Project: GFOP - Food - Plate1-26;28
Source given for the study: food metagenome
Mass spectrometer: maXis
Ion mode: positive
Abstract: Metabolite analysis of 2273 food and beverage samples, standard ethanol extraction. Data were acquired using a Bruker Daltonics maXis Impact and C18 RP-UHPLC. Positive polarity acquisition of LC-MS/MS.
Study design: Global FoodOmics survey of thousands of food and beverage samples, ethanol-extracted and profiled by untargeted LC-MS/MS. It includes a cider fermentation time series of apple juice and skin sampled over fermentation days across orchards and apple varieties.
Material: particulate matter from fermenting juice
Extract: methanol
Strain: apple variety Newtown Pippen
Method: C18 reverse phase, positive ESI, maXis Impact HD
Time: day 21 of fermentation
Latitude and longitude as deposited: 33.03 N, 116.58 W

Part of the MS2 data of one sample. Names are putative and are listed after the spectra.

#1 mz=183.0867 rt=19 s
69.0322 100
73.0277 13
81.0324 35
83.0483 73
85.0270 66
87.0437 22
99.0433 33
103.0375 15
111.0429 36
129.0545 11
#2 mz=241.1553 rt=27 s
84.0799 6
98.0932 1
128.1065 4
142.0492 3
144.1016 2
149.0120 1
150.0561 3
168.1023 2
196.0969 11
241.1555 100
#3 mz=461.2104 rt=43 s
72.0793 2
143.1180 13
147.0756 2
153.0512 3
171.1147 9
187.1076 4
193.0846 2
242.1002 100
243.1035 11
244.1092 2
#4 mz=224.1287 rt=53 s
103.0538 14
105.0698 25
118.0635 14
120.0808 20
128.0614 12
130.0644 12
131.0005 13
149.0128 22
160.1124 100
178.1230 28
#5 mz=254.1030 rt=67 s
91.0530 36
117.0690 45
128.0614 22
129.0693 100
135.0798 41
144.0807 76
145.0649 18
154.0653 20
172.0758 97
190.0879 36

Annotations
1 (183.0867): [M+H]+ of C6H14O6. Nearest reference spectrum Mannitol, OCC(O)C(O)C(O)C(O)CO; the fit is partial, so an isomer is as likely. (Organic oxygen compounds / Organooxygen compounds)
2 (241.1553): Fragments: 196.0969 C10H14NO3+, 168.1023 C9H14NO2+, 144.1016 C7H14NO2+, 142.0492 C6H8NO3+, 128.1065 C7H14NO+, 84.0799 C5H10N+. Ion formula C12H21N2O3+; adduct and structure open.
3 (461.2104): Assigned ions: 242.1002 C9H17NNaO5+, 187.1076 C8H15N2O3+, 143.1180 C7H15N2O+. Ion formula C18H34N2NaO10+; adduct and structure open.
4 (224.1287): Ion formula C12H18NO3+; adduct and structure open. Class: Carboxylic acids and derivatives.
5 (254.1030): Fragments: 172.0758 C11H10NO+, 129.0693 C10H9+. C12H16NO5+; most likely C12H15NO5 as [M+H]+. No structure assigned.
Candidates for C12H15NO5 [M+H]+, with the chance of each: 4-amino-2-benzyl-2-hydroxypentanedioic acid, NC(CC(O)(Cc1ccccc1)C(=O)O)C(=O)O: 0.30 | NC(C(=O)O)C(O)C(Cc1ccccc1)C(=O)O (in silico): 0.04 | 3-amino-2-hydroxy-2-(2-phenylethyl)butanedioic acid, NC(C(=O)O)C(O)(CCc1ccccc1)C(=O)O: 0.04 | something else: 0.62
